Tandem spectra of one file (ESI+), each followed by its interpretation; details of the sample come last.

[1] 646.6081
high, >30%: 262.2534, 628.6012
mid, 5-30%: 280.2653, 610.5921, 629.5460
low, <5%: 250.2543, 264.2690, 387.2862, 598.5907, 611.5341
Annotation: C42H80NO3+; most likely C42H79NO3 as [M+H]+. No structure assigned. Likely class: Sphingolipids. (p = 0.98). tR 8.0 min.
Fragment ions: m/z 262.2534 C18H32N+ | m/z 264.2690 C18H34N+ | m/z 280.2653 C18H34NO+ | m/z 610.5921 C42H76NO+ loss of 2 H2O | m/z 628.6012 C42H78NO2+ loss of H2O

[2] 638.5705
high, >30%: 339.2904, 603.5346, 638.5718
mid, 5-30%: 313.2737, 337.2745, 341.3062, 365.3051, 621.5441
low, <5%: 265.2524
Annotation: Lipid: DG 18:1_18:1 (C39H72O5, [M+NH4]+). tR 8.0 min.
Fragment ions: m/z 313.2737 C19H37O3+ | m/z 337.2745 C21H37O3+ | m/z 339.2904 C21H39O3+ | m/z 341.3062 C21H41O3+ | m/z 365.3051 C23H41O3+ | m/z 603.5346 C39H71O4+ loss of H2O + NH3 | m/z 621.5441 C39H73O5+ loss of NH3 | m/z 638.5718 C39H76NO5+ precursor

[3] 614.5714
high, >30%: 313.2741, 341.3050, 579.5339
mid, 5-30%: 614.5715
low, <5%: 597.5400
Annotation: Fragments are those of a diacylglycerol. Mass fits DG 16:0_18:0, C37H72O5, as [M+NH4]+. tR 8.4 min.
Fragment ions: m/z 313.2741 C19H37O3+ | m/z 341.3050 C21H41O3+ | m/z 579.5339 C37H71O4+ loss of H2O + NH3 | m/z 614.5715 C37H76NO5+ precursor

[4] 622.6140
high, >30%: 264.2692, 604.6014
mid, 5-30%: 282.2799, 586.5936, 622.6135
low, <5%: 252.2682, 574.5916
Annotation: Lipid: Cer 18:1;O2/22:0 (C40H79NO3, [M+H]+). tR 8.4 min.
Fragment ions: m/z 252.2682 C17H34N+ | m/z 264.2692 C18H34N+ | m/z 282.2799 C18H36NO+ | m/z 586.5936 C40H76NO+ loss of 2 H2O | m/z 604.6014 C40H78NO2+ loss of H2O | m/z 622.6135 C40H80NO3+ precursor

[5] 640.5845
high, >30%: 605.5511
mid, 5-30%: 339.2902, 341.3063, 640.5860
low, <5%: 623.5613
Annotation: Level 3: DG 18:0_18:1 | C39H74O5 | [M+NH4]+. Chain lengths come from the fragments; sn-positions and double-bond positions are open. tR 8.5 min.
Fragment ions: m/z 339.2902 C21H39O3+ | m/z 341.3063 C21H41O3+ | m/z 605.5511 C39H73O4+ loss of H2O + NH3 | m/z 623.5613 C39H75O5+ loss of NH3 | m/z 640.5860 C39H78NO5+ precursor

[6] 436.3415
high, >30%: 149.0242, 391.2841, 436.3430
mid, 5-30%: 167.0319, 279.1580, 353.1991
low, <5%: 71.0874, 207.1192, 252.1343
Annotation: C26H46NO4+; most likely C26H42O4 as [M+NH4]+. No structure assigned. Likely class: Benzene and substituted derivatives. (p = 0.93). tR 8.7 min.
Fragment ions: m/z 149.0242 C8H5O3+ | m/z 279.1580 C16H23O4+ loss of C10H23N | m/z 391.2841 C24H39O4+ loss of C2H7N | m/z 436.3430 C26H46NO4+ precursor

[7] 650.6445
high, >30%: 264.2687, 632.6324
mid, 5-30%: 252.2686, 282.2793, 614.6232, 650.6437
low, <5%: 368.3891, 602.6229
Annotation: Cer 18:1;O2/24:0, C42H83NO3, [M+H]+; ceramide by its class-specific fragments. Double-bond positions are not determined. tR 8.8 min.
Fragment ions: m/z 252.2686 C17H34N+ | m/z 264.2687 C18H34N+ | m/z 282.2793 C18H36NO+ | m/z 602.6229 C41H80NO+ loss of CH4O2 | m/z 614.6232 C42H80NO+ loss of 2 H2O | m/z 632.6324 C42H82NO2+ loss of H2O | m/z 650.6437 C42H84NO3+ precursor

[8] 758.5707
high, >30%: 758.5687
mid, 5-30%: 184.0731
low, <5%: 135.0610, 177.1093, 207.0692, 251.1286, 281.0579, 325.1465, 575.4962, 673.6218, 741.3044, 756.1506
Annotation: [M+H]+ of PC 34:2, C42H80NO8P (rule-based lipid annotation). tR 8.9 min.
Fragment ions: m/z 184.0731 C5H15NO4P+ | m/z 758.5687 C42H81NO8P+ precursor

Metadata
Run type: pooled QC
Title: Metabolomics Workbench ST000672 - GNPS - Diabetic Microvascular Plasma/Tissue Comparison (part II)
